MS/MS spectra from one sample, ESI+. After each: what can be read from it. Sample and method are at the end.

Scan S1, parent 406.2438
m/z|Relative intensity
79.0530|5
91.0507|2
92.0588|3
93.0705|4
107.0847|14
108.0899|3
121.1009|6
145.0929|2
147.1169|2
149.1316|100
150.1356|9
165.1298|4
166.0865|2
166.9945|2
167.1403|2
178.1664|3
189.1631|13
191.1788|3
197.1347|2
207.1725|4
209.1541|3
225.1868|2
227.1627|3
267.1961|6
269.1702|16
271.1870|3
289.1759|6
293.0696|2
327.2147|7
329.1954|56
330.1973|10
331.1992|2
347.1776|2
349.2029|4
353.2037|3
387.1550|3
Likely formula C19H32O8 ([M+NH4]+, ion C19H36NO8+). (p = 0.96). RT 313 s.
Annotated peaks: m/z 93.0705 C7H9+; m/z 107.0847 C8H11+; m/z 121.1009 C9H13+; m/z 149.1316 C11H17+; m/z 189.1631 C14H21+; m/z 267.1961 C16H27O3+; m/z 327.2147 C18H31O5+; m/z 329.1954 C17H29O6+

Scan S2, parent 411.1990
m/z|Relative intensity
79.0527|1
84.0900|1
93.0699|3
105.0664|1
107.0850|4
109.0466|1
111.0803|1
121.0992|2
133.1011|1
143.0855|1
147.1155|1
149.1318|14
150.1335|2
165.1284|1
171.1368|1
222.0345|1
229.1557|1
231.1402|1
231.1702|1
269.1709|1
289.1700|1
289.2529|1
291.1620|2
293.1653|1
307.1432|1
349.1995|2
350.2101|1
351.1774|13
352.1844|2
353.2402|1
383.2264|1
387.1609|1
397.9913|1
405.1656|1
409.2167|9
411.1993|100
Likely formula C19H32O8 ([M+Na]+, ion C19H32NaO8+). Likely class: Carboxylic acids and derivatives. (p = 0.97). RT 313 s.
Annotated peaks: m/z 93.0699 C7H9+; m/z 107.0850 C8H11+; m/z 133.1011 C10H13+; m/z 147.1155 C11H15+; m/z 149.1318 C11H17+; m/z 229.1557 C14H22NaO+; m/z 231.1702 C14H24NaO+; m/z 349.1995 C18H30NaO5+; m/z 351.1774 C17H28NaO6+; m/z 411.1993 precursor

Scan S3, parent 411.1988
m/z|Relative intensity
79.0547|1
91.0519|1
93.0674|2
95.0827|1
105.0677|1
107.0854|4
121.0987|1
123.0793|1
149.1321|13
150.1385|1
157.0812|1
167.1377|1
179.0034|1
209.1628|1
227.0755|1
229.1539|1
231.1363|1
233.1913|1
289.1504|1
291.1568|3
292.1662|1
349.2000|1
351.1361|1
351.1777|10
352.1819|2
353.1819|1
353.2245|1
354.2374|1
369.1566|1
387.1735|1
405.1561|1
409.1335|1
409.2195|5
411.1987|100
Likely formula C19H32O8 ([M+Na]+, ion C19H32NaO8+). (p = 0.97). RT 314 s.
Annotated peaks: m/z 79.0547 C6H7+; m/z 107.0854 C8H11+; m/z 123.0793 C8H11O+; m/z 149.1321 C11H17+; m/z 227.0755 C7H15O8+; m/z 231.1363 C13H20NaO2+; m/z 349.2000 C18H30NaO5+; m/z 351.1777 C17H28NaO6+; m/z 411.1987 precursor

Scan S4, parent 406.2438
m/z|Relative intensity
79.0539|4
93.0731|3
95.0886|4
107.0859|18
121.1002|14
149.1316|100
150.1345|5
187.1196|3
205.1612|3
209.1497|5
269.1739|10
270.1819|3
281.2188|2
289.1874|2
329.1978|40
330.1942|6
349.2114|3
Likely formula C19H32O8 ([M+NH4]+, ion C19H36NO8+). Likely class: Carboxylic acids and derivatives. (p = 0.96). RT 314 s.
Annotated peaks: m/z 107.0859 C8H11+; m/z 121.1002 C9H13+; m/z 149.1316 C11H17+; m/z 269.1739 C15H25O4+

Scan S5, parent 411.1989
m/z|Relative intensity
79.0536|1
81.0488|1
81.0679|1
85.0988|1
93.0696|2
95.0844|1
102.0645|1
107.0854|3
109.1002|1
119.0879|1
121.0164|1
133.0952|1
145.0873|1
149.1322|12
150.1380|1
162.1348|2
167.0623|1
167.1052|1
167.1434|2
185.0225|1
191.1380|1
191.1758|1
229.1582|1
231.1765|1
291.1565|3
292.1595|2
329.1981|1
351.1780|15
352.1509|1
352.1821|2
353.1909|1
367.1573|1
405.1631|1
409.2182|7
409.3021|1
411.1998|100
Likely formula C19H32O8 ([M+Na]+, ion C19H32NaO8+). Likely class: Carboxylic acids and derivatives. (p = 0.95). RT 315 s.
Annotated peaks: m/z 79.0536 C6H7+; m/z 93.0696 C7H9+; m/z 95.0844 C7H11+; m/z 107.0854 C8H11+; m/z 109.1002 C8H13+; m/z 149.1322 C11H17+; m/z 167.1434 C11H19O+; m/z 229.1582 C16H21O+; m/z 291.1565 C15H24NaO4+; m/z 351.1780 C17H28NaO6+; m/z 353.1909 C17H30NaO6+; m/z 411.1998 precursor

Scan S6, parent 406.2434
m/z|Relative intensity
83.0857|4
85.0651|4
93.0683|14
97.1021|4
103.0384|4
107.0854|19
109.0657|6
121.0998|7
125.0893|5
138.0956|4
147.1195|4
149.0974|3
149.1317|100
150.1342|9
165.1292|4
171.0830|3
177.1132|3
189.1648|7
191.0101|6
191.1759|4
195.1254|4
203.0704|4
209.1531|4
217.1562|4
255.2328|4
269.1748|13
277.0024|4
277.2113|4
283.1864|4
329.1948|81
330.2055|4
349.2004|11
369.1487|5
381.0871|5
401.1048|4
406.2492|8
Likely formula C19H32O8 ([M+NH4]+, ion C19H36NO8+). (p = 0.93). RT 315 s.
Annotated peaks: m/z 83.0857 C6H11+; m/z 103.0384 C4H7O3+; m/z 107.0854 C8H11+; m/z 149.1317 C11H17+; m/z 203.0704 C12H11O3+; m/z 209.1531 C13H21O2+; m/z 269.1748 C15H25O4+; m/z 329.1948 C17H29O6+

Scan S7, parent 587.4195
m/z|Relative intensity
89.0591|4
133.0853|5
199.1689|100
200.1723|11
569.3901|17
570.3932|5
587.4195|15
No confident match or formula. RT 337 s.

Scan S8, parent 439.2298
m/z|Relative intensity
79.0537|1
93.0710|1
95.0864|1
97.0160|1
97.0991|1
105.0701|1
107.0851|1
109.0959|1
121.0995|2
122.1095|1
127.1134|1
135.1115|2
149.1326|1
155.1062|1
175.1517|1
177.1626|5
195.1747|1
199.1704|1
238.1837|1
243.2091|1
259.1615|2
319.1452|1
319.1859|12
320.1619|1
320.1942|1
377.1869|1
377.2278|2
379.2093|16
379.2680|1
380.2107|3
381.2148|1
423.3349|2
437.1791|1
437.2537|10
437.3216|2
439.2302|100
Likely formula C21H36O8 ([M+Na]+, ion C21H36NaO8+). Likely class: Carboxylic acids and derivatives. (p = 0.95). RT 341 s.
Annotated peaks: m/z 79.0537 C6H7+; m/z 105.0701 C8H9+; m/z 107.0851 C8H11+; m/z 149.1326 C11H17+; m/z 155.1062 C9H15O2+; m/z 177.1626 C13H21+; m/z 195.1747 C13H23O+; m/z 319.1859 C17H28NaO4+; m/z 377.2278 C20H34NaO5+; m/z 379.2093 C19H32NaO6+; m/z 439.2302 precursor

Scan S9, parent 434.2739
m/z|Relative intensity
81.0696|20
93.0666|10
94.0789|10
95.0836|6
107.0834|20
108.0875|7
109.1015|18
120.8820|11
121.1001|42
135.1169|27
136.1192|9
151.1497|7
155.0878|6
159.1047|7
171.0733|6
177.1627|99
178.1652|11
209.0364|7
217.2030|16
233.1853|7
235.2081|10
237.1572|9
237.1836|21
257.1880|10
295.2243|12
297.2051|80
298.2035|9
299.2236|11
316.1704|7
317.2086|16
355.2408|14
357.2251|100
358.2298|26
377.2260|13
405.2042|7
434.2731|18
Likely formula C21H36O8 ([M+NH4]+, ion C21H40NO8+). Likely class: Carboxylic acids and derivatives. (p = 0.96). RT 341 s.
Candidates for C21H36O8 [M+NH4]+, with the chance of each: [7-acetyloxy-4,4-bis(3-acetyloxypropyl)heptyl] acetate, CC(=O)OCCCC(CCCOC(C)=O)(CCCOC(C)=O)CCCOC(C)=O (7%); [(2S,3S,4R)-2,3,4-triacetyloxytridecyl] acetate, CCCCCCCCCC(OC(C)=O)C(OC(C)=O)C(COC(C)=O)OC(C)=O (5%); not listed (88%)
Annotated peaks: m/z 81.0696 C6H9+; m/z 109.1015 C8H13+; m/z 121.1001 C9H13+; m/z 135.1169 C10H15+; m/z 177.1627 C13H21+; m/z 237.1836 C15H25O2+; m/z 257.1880 C18H25O+; m/z 295.2243 C18H31O3+; m/z 297.2051 C17H29O4+; m/z 299.2236 C20H29NO+•; m/z 317.2086 C20H29O3+; m/z 357.2251 C19H33O6+; m/z 434.2731 precursor

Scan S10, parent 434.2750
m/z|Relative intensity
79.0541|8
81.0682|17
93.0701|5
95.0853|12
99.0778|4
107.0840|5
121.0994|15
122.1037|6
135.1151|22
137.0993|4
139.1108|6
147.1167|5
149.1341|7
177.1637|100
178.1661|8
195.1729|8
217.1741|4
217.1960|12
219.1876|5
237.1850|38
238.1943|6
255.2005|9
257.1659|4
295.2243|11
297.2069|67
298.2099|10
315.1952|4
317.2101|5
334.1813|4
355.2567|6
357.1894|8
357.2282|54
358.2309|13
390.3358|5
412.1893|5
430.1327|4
Likely formula C21H36O8 ([M+NH4]+, ion C21H40NO8+). (p = 0.96). RT 342 s.
Candidates for C21H36O8 [M+NH4]+, with the chance of each: [7-acetyloxy-4,4-bis(3-acetyloxypropyl)heptyl] acetate, CC(=O)OCCCC(CCCOC(C)=O)(CCCOC(C)=O)CCCOC(C)=O (7%); [(2S,3S,4R)-2,3,4-triacetyloxytridecyl] acetate, CCCCCCCCCC(OC(C)=O)C(OC(C)=O)C(COC(C)=O)OC(C)=O (5%); not listed (88%)
Annotated peaks: m/z 79.0541 C6H7+; m/z 93.0701 C7H9+; m/z 95.0853 C7H11+; m/z 139.1108 C9H15O+; m/z 147.1167 C11H15+; m/z 177.1637 C13H21+; m/z 195.1729 C13H23O+; m/z 217.1960 C16H25+; m/z 237.1850 C15H25O2+; m/z 295.2243 C18H31O3+; m/z 297.2069 C17H29O4+; m/z 317.2101 C20H29O3+; m/z 357.1894 C18H29O7+; m/z 357.2282 C19H33O6+

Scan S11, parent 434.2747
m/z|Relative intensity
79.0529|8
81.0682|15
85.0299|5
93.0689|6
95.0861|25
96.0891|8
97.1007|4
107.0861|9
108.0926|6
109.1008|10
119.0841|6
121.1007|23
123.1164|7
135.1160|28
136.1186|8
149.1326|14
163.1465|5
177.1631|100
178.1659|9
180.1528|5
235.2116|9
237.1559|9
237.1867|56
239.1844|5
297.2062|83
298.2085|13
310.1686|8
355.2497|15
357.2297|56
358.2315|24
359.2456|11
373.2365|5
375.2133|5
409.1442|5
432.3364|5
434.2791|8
Likely formula C21H36O8 ([M+NH4]+, ion C21H40NO8+). (p = 0.97). RT 343 s.
Candidates for C21H36O8 [M+NH4]+, with the chance of each: [7-acetyloxy-4,4-bis(3-acetyloxypropyl)heptyl] acetate, CC(=O)OCCCC(CCCOC(C)=O)(CCCOC(C)=O)CCCOC(C)=O (7%); [(2S,3S,4R)-2,3,4-triacetyloxytridecyl] acetate, CCCCCCCCCC(OC(C)=O)C(OC(C)=O)C(COC(C)=O)OC(C)=O (5%); not listed (88%)
Annotated peaks: m/z 93.0689 C7H9+; m/z 95.0861 C7H11+; m/z 97.1007 C7H13+; m/z 107.0861 C8H11+; m/z 109.1008 C8H13+; m/z 121.1007 C9H13+; m/z 123.1164 C9H15+; m/z 135.1160 C10H15+; m/z 149.1326 C11H17+; m/z 177.1631 C13H21+; m/z 297.2062 C17H29O4+; m/z 434.2791 precursor

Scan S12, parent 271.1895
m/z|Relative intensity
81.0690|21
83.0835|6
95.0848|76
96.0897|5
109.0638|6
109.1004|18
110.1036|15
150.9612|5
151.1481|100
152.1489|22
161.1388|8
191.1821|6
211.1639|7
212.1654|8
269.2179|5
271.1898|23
Likely formula C15H26O4 ([M+H]+, ion C15H27O4+). (p = 0.90). RT 346 s.
Annotated peaks: m/z 81.0690 C6H9+; m/z 95.0848 C7H11+; m/z 109.0638 C7H9O+; m/z 109.1004 C8H13+; m/z 151.1481 C11H19+; m/z 271.1898 precursor

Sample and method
Source: Homo sapiens
Mass spectrometer: maXis
Study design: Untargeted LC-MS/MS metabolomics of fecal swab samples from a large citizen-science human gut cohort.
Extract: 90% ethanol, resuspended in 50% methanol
Clinical group: healthy
Material: feces
Data set: AmericanGut3K dataset
